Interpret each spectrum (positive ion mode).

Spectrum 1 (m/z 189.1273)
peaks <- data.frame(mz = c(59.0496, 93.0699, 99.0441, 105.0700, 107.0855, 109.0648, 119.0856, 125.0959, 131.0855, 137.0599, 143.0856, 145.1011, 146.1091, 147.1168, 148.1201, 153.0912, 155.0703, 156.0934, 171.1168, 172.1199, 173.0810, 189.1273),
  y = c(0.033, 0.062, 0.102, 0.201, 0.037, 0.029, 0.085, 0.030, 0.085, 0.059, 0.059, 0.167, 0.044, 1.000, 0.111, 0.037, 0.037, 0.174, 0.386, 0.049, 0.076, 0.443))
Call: Ion formula C13H17O+; adduct and structure open. Elutes at 1.3 min.
Annotated peaks: 93.0699: C7H9+ loss of C6H8O | 105.0700: C8H9+ loss of C5H8O | 119.0856: C9H11+ loss of C4H6O | 131.0855: C10H11+ loss of C3H6O | 143.0856: C11H11+ loss of C2H6O | 145.1011: C11H13+ loss of C2H4O | 147.1168: C11H15+ loss of C2H2O | 156.0934: C12H12+• | 171.1168: C13H15+ loss of H2O | 189.1273: precursor

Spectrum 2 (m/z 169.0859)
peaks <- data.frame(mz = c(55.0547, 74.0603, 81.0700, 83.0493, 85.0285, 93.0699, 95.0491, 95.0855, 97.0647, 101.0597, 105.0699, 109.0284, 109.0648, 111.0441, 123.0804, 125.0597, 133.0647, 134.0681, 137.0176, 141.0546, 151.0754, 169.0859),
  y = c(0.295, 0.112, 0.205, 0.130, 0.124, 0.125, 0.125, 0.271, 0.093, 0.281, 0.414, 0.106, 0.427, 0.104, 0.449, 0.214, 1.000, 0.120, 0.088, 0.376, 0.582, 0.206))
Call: Ion formula C9H13O3+; adduct and structure open. Elutes at 1.3 min.
Annotated peaks: 55.0547: C4H7+ loss of C5H6O3 | 81.0700: C6H9+ loss of C3H4O3 | 83.0493: C5H7O+ loss of C4H6O2 | 85.0285: C4H5O2+ loss of C5H8O | 93.0699: C7H9+ loss of C2H4O3 | 95.0491: C6H7O+ loss of C3H6O2 | 95.0855: C7H11+ loss of C2H2O3 | 97.0647: C6H9O+ loss of C3H4O2 | 101.0597: C5H9O2+ loss of C4H4O | 105.0699: C8H9+ loss of CH2O2 + H2O | 109.0284: C6H5O2+ loss of C3H8O | 109.0648: C7H9O+ loss of C2H4O2 | 111.0441: C6H7O2+ loss of C3H6O | 125.0597: C7H9O2+ loss of C2H4O | 133.0647: C9H9O+ loss of 2 H2O | 141.0546: C7H9O3+ loss of C2H4 | 151.0754: C9H11O2+ loss of H2O | 169.0859: precursor

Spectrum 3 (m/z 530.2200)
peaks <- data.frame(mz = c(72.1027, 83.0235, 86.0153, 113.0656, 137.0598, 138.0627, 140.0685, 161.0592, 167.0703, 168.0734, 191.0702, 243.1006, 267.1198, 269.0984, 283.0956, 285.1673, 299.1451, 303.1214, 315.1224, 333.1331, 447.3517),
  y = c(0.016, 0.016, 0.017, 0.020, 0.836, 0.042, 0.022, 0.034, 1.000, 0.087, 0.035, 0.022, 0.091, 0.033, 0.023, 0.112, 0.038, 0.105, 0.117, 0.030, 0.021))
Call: Ion C24H36NO12+, likely [M+NH4]+ of C24H32O12; structure open. Elutes at 1.3 min.
Annotated peaks: 137.0598: C8H9O2+ | 167.0703: C9H11O3+ | 303.1214: C17H19O5+

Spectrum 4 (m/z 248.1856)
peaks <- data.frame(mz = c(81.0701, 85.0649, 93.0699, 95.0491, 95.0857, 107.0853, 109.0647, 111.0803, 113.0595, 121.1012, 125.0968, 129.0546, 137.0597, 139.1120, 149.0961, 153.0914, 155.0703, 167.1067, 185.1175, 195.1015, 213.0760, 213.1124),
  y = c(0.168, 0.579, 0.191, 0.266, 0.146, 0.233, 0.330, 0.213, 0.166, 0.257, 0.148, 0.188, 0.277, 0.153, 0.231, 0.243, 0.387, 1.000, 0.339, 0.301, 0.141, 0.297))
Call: Ion formula C12H26NO4+; adduct and structure open. Elutes at 1.3 min.
Annotated peaks: 81.0701: C6H9+ loss of C6H17NO4 | 85.0649: C5H9O+ loss of C7H17NO3 | 93.0699: C7H9+ loss of C5H17NO4 | 95.0491: C6H7O+ loss of C6H19NO3 | 95.0857: C7H11+ loss of C5H15NO4 | 107.0853: C8H11+ loss of C4H15NO4 | 109.0647: C7H9O+ loss of C5H17NO3 | 111.0803: C7H11O+ loss of C5H15NO3 | 113.0595: C6H9O2+ loss of C6H17NO2 | 129.0546: C6H9O3+ loss of C6H17NO | 139.1120: C9H15O+ loss of C3H11NO3 | 149.0961: C10H13O+ loss of C2H13NO3 | 153.0914: C9H13O2+ loss of C3H13NO2 | 167.1067: C10H15O2+ loss of C2H11NO2 | 185.1175: C10H17O3+ loss of C2H9NO

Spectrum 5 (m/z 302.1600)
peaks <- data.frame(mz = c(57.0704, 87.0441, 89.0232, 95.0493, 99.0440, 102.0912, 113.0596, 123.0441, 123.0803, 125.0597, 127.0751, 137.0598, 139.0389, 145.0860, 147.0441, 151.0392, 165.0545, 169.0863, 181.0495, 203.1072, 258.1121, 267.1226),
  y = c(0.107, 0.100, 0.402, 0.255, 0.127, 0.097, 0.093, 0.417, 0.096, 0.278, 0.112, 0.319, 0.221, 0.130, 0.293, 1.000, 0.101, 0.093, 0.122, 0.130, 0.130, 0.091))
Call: Ion C14H24NO6+, likely [M+NH4]+ of C14H20O6; structure open. Elutes at 1.3 min.
Annotated peaks: 57.0704: C4H9+ | 87.0441: C4H7O2+ | 89.0232: C3H5O3+ | 95.0493: C6H7O+ | 99.0440: C5H7O2+ | 113.0596: C6H9O2+ loss of C8H15NO4 | 123.0441: C7H7O2+ loss of C7H17NO4 | 125.0597: C7H9O2+ loss of C7H15NO4 | 127.0751: C7H11O2+ loss of C7H13NO4 | 137.0598: C8H9O2+ loss of C6H15NO4 | 139.0389: C7H7O3+ loss of C7H17NO3 | 145.0860: C7H13O3+ loss of C7H11NO3 | 147.0441: C9H7O2+ loss of C5H17NO4 | 151.0392: C8H7O3+ loss of C6H17NO3 | 165.0545: C9H9O3+ loss of C5H15NO3 | 169.0863: C9H13O3+ loss of C5H11NO3 | 203.1072: C13H15O2+ loss of CH9NO4 | 267.1226: C14H19O5+ loss of H2O + NH3

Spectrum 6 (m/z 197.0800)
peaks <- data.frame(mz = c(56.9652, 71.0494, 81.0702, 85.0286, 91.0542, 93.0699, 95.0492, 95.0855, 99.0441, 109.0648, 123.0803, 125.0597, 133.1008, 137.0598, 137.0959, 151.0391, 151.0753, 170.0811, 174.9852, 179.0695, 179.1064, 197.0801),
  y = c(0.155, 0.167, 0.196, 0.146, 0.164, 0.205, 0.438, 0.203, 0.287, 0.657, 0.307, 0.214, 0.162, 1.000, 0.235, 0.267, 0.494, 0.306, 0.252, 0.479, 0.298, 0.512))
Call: Ion formula C10H13O4+; adduct and structure open. Elutes at 1.3 min.
Annotated peaks: 71.0494: C4H7O+ loss of C6H6O3 | 81.0702: C6H9+ loss of C4H4O4 | 85.0286: C4H5O2+ loss of C6H8O2 | 91.0542: C7H7+ loss of C3H6O4 | 93.0699: C7H9+ loss of C3H4O4 | 95.0492: C6H7O+ loss of C4H6O3 | 95.0855: C7H11+ loss of C3H2O4 | 99.0441: C5H7O2+ loss of C5H6O2 | 109.0648: C7H9O+ loss of C3H4O3 | 125.0597: C7H9O2+ loss of C3H4O2 | 137.0598: C8H9O2+ loss of C2H4O2 | 151.0391: C8H7O3+ loss of C2H6O | 151.0753: C9H11O2+ loss of CH2O2 | 179.0695: C10H11O3+ loss of H2O | 197.0801: precursor

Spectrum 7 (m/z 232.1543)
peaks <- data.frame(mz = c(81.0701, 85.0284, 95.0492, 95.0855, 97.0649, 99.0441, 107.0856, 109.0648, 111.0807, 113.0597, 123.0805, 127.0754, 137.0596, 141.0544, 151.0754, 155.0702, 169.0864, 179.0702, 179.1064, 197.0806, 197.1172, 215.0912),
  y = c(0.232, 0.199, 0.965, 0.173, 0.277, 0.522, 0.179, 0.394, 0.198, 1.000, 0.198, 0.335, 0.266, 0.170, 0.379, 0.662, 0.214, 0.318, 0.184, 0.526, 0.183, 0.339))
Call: Ion C11H22NO4+, likely [M+NH4]+ of C11H18O4; structure open. Elutes at 1.3 min.
Annotated peaks: 81.0701: C6H9+ loss of C5H13NO4 | 85.0284: C4H5O2+ loss of C7H17NO2 | 95.0492: C6H7O+ loss of C5H15NO3 | 95.0855: C7H11+ loss of C4H11NO4 | 97.0649: C6H9O+ loss of C5H13NO3 | 99.0441: C5H7O2+ loss of C6H15NO2 | 107.0856: C8H11+ loss of C3H11NO4 | 109.0648: C7H9O+ loss of C4H13NO3 | 111.0807: C7H11O+ loss of C4H11NO3 | 113.0597: C6H9O2+ loss of C5H13NO2 | 127.0754: C7H11O2+ loss of C4H11NO2 | 137.0596: C8H9O2+ loss of C3H13NO2 | 151.0754: C9H11O2+ loss of C2H11NO2 | 155.0702: C8H11O3+ loss of C3H11NO | 169.0864: C9H13O3+ loss of C2H9NO | 179.1064: C11H15O2+ loss of 2 H2O + NH3 | 197.1172: C11H17O3+ loss of H2O + NH3

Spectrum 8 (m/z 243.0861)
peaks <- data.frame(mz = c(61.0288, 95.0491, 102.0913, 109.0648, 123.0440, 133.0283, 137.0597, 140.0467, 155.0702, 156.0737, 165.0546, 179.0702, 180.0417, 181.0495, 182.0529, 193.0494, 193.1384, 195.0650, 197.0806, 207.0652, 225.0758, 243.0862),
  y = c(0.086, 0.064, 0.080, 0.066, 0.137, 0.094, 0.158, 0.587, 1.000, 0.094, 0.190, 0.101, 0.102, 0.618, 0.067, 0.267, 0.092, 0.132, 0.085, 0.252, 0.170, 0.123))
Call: Ion C11H15O6+, likely [M+H]+ of C11H14O6; structure open. Elutes at 1.3 min.
Annotated peaks: 61.0288: C2H5O2+ loss of C9H10O4 | 95.0491: C6H7O+ loss of C5H8O5 | 109.0648: C7H9O+ loss of C4H6O5 | 123.0440: C7H7O2+ loss of C4H8O4 | 133.0283: C8H5O2+ loss of C3H10O4 | 137.0597: C8H9O2+ loss of C3H6O4 | 140.0467: C7H8O3+• | 155.0702: C8H11O3+ loss of C3H4O3 | 165.0546: C9H9O3+ loss of C2H6O3 | 179.0702: C10H11O3+ loss of CH2O2 + H2O | 180.0417: C9H8O4+• | 181.0495: C9H9O4+ loss of C2H6O2 | 193.0494: C10H9O4+ loss of CH6O2 | 195.0650: C10H11O4+ loss of CH4O2 | 197.0806: C10H13O4+ loss of CH2O2 | 207.0652: C11H11O4+ loss of 2 H2O | 225.0758: C11H13O5+ loss of H2O | 243.0862: precursor
Structure candidates for C11H14O6 [M+H]+, most likely first: 0.48 2,3-dihydroxy-1-(4-hydroxy-3,5-dimethoxyphenyl)propan-1-one, COc1cc(C(=O)C(O)CO)cc(OC)c1O | 0.04 methyl 2-hydroxy-2-(4-hydroxy-3,5-dimethoxyphenyl)acetate, COC(=O)C(O)c1cc(OC)c(O)c(OC)c1 | 0.48 not listed

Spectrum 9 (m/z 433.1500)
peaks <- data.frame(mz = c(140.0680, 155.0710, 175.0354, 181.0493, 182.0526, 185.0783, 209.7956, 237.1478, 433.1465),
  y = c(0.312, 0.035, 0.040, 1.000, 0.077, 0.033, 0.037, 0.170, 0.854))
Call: No annotation. Elutes at 1.3 min.

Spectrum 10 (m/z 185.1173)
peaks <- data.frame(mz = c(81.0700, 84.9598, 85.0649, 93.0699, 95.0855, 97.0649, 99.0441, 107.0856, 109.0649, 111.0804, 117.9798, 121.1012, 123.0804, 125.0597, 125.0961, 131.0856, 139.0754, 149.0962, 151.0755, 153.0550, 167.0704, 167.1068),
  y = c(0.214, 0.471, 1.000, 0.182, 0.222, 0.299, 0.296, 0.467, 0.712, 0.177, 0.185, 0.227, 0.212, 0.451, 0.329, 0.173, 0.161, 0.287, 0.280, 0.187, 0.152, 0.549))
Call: Ion formula C10H17O3+; adduct and structure open. Elutes at 1.3 min.
Annotated peaks: 81.0700: C6H9+ loss of C4H8O3 | 85.0649: C5H9O+ loss of C5H8O2 | 93.0699: C7H9+ loss of C3H8O3 | 95.0855: C7H11+ loss of C3H6O3 | 97.0649: C6H9O+ loss of C4H8O2 | 99.0441: C5H7O2+ loss of C5H10O | 107.0856: C8H11+ loss of C2H6O3 | 109.0649: C7H9O+ loss of C3H8O2 | 111.0804: C7H11O+ loss of C3H6O2 | 125.0597: C7H9O2+ loss of C3H8O | 131.0856: C10H11+ loss of 3 H2O | 139.0754: C8H11O2+ loss of C2H6O | 149.0962: C10H13O+ loss of 2 H2O | 151.0755: C9H11O2+ loss of CH6O | 167.1068: C10H15O2+ loss of H2O

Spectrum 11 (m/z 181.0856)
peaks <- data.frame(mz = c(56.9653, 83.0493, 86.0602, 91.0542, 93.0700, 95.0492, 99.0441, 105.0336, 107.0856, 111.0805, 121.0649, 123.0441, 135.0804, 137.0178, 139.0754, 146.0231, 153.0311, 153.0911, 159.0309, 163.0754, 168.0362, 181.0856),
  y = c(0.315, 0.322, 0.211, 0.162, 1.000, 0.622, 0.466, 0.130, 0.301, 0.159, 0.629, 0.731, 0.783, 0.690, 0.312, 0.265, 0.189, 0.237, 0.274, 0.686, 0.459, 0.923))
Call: Ion formula C10H13O3+; adduct and structure open. Elutes at 1.4 min.
Annotated peaks: 83.0493: C5H7O+ loss of C5H6O2 | 91.0542: C7H7+ loss of C3H6O3 | 93.0700: C7H9+ loss of C3H4O3 | 95.0492: C6H7O+ loss of C4H6O2 | 99.0441: C5H7O2+ loss of C5H6O | 105.0336: C7H5O+ loss of C3H8O2 | 107.0856: C8H11+ loss of C2H2O3 | 111.0805: C7H11O+ loss of C3H2O2 | 121.0649: C8H9O+ loss of C2H4O2 | 123.0441: C7H7O2+ loss of C3H6O | 135.0804: C9H11O+ loss of CH2O2 | 139.0754: C8H11O2+ loss of C2H2O | 153.0911: C9H13O2+ loss of CO | 163.0754: C10H11O2+ loss of H2O | 181.0856: precursor

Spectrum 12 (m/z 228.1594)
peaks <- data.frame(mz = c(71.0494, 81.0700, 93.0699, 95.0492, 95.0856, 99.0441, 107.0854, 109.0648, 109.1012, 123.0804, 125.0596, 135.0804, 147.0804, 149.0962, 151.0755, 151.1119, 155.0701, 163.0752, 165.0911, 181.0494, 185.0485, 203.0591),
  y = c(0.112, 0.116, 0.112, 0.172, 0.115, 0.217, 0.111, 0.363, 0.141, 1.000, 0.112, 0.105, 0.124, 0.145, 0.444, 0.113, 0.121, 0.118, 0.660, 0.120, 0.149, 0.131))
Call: Ion C12H22NO3+, likely [M+NH4]+ of C12H18O3; structure open. Elutes at 1.4 min.
Annotated peaks: 71.0494: C4H7O+ loss of C8H15NO2 | 81.0700: C6H9+ loss of C6H13NO3 | 93.0699: C7H9+ loss of C5H13NO3 | 95.0492: C6H7O+ loss of C6H15NO2 | 95.0856: C7H11+ loss of C5H11NO3 | 99.0441: C5H7O2+ loss of C7H15NO | 107.0854: C8H11+ loss of C4H11NO3 | 109.0648: C7H9O+ loss of C5H13NO2 | 109.1012: C8H13+ loss of C4H9NO3 | 125.0596: C7H9O2+ loss of C5H13NO | 135.0804: C9H11O+ loss of C3H11NO2 | 147.0804: C10H11O+ loss of C2H11NO2 | 149.0962: C10H13O+ loss of C2H9NO2 | 151.0755: C9H11O2+ loss of C3H11NO | 151.1119: C10H15O+ loss of C2H7NO2 | 155.0701: C8H11O3+ loss of C4H11N | 165.0911: C10H13O2+ loss of C2H9NO

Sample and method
Organism or sample type: Homo sapiens
Mass spectrometer: Q Exactive
Method: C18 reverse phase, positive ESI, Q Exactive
Time: day 5
Extract: ethanol-water (9:1)
Material: arm skin swab
